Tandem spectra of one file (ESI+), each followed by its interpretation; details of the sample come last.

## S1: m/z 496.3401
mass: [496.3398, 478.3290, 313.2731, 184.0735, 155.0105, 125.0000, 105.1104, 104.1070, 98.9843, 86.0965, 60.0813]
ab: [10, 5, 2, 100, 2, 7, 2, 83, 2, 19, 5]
assignment: ["precursor", "C24H49NO6P+", null, "C5H15NO4P+", null, "C2H6O4P+", null, "C5H14NO+", null, "C5H12N+", "C3H10N+"]
Result: LPC 16:0, C24H50NO7P, [M+H]+; lysophosphatidylcholine by its class-specific fragments. Elutes at 7.0 min.

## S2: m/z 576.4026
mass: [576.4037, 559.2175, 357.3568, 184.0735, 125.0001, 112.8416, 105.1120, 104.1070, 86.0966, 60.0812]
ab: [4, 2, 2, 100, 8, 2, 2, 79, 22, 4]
assignment: ["precursor", null, null, "C5H15NO4P+", "C2H6O4P+", null, null, "C5H14NO+", "C5H12N+", null]
Result: Level 3: LPC 22:2 | C30H58NO7P | [M+H]+. Elutes at 7.0 min.

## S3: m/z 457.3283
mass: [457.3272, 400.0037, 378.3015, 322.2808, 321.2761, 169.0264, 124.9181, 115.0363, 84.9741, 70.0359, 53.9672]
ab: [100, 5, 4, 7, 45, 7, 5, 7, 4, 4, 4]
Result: Not annotated. Elutes at 7.1 min.

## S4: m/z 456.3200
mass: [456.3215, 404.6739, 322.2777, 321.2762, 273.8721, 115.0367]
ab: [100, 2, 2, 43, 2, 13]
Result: No annotation. Elutes at 7.1 min.

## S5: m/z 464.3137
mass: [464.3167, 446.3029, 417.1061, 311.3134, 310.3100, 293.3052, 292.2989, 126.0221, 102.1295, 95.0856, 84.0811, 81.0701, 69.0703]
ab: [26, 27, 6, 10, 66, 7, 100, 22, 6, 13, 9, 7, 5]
assignment: ["precursor", "C23H45NO5P+", null, null, "C20H40NO+", null, "C20H38N+", null, null, "C7H11+", "C5H10N+", "C6H9+", "C5H9+"]
Result: Lipid LPE O-18:2 (C23H46NO6P, [M+H]+); chains and positions are not fixed. Confidence 0.94. Elutes at 7.1 min.

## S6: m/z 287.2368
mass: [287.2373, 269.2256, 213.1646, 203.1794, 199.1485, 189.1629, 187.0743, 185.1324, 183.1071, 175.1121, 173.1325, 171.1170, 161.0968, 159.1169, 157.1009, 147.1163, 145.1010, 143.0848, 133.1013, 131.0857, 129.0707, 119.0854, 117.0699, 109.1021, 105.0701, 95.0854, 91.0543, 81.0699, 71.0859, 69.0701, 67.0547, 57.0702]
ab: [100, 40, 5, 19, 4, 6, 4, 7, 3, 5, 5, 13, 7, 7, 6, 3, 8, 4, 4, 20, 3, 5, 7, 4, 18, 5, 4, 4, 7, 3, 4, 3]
assignment: ["precursor", "C20H29+", "C16H21+", "C15H23+", "C15H19+", "C14H21+", null, "C14H17+", null, "C12H15O+", "C13H17+", "C13H15+", "C11H13O+", "C12H15+", "C12H13+", "C11H15+", "C11H13+", "C11H11+", "C10H13+", "C10H11+", "C10H9+", "C9H11+", "C9H9+", "C8H13+", "C8H9+", "C7H11+", "C7H7+", "C6H9+", "C5H11+", "C5H9+", "C5H7+", "C4H9+"]
Result: The ion is C20H31O+. Confidence 1.00. Elutes at 7.2 min.

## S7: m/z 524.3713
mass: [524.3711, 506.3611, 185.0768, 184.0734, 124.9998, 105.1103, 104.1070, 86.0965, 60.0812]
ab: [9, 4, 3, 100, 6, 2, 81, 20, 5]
assignment: ["precursor", null, null, "C5H15NO4P+", "C2H6O4P+", null, "C5H14NO+", "C5H12N+", "C3H10N+"]
Result: [M+H]+ of LPC 18:0, C26H54NO7P (rule-based lipid annotation). Branching and the place of the chain on the backbone are not determined. Elutes at 7.2 min.

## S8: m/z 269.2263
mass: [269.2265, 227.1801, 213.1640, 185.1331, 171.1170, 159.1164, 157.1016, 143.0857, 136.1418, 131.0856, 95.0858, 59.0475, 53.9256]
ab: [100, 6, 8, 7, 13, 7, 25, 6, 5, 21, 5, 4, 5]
assignment: ["precursor", "C17H23+", "C16H21+", "C14H17+", "C13H15+", "C12H15+", "C12H13+", "C11H11+", null, "C10H11+", "C7H11+", null, null]
Result: The ion is C20H29+. Confidence 1.00. Elutes at 7.2 min.

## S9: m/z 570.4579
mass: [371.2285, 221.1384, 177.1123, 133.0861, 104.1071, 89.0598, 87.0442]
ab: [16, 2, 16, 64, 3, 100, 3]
assignment: ["C16H35O9+", null, "C8H17O4+", "C6H13O3+", null, "C4H9O2+", null]
Result: Ion C29H64NO9+, likely [M+NH4]+ of C29H60O9; structure open. Class: Organooxygen compounds. Confidence 0.96. Elutes at 7.2 min.
Ranked candidates for C29H60O9 [M+NH4]+: CCCCCCCCCCCC(C)OCCOCCOCCOCCOCCOCCOCCOCCO (0.26); CCCCCCCCCCCCCOCCOCCOCCOCCOCCOCCOCCOCCO (0.14); CCCCCCCCCCC(CC)OCCOCCOCCOCCOCCOCCOCCOCCO (in silico) (0.04); CCCCCCC(CCCCCC)OCCOCCOCCOCCOCCOCCOCCOCCO (in silico) (0.03); none of these (0.53)

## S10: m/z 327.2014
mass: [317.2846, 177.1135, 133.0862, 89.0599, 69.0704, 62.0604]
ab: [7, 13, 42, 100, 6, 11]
assignment: [null, null, "C6H13O3+ (piece *CCOCCOCCO)", "C4H9O2+ (piece *CCOCCO)", "C5H9+", null]
Result: heptaethylene glycol, OCCOCCOCCOCCOCCOCCOCCO; C14H30O8, [M+H]+. No standard was run. Class: Organooxygen compounds. Confidence 0.96. Elutes at 7.2 min.
Ranked candidates for C14H30O8 [M+H]+: heptaethylene glycol, OCCOCCOCCOCCOCCOCCOCCO (0.96); none of these (0.04)

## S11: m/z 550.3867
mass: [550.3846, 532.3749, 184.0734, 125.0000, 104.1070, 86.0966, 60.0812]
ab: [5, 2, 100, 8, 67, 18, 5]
assignment: ["precursor", null, "C5H15NO4P+", "C2H6O4P+", "C5H14NO+", "C5H12N+", "C3H10N+"]
Result: Level 3: LPC 20:1 | C28H56NO7P | [M+H]+. Elutes at 7.3 min.

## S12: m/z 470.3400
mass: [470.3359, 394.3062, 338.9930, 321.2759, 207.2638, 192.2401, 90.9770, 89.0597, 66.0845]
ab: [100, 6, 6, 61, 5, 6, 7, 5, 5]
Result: Unassigned. Elutes at 7.4 min.

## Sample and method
Source: Mus musculus
Mass spectrometer: Q Exactive
Preparation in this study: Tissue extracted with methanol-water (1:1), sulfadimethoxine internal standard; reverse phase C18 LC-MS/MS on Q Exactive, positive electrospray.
Extract: methanol-water (1:1)
Method: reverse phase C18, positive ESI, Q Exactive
Study: ABX 3D Mouse Plates 1-16
Tags: 3DMouse
MassIVE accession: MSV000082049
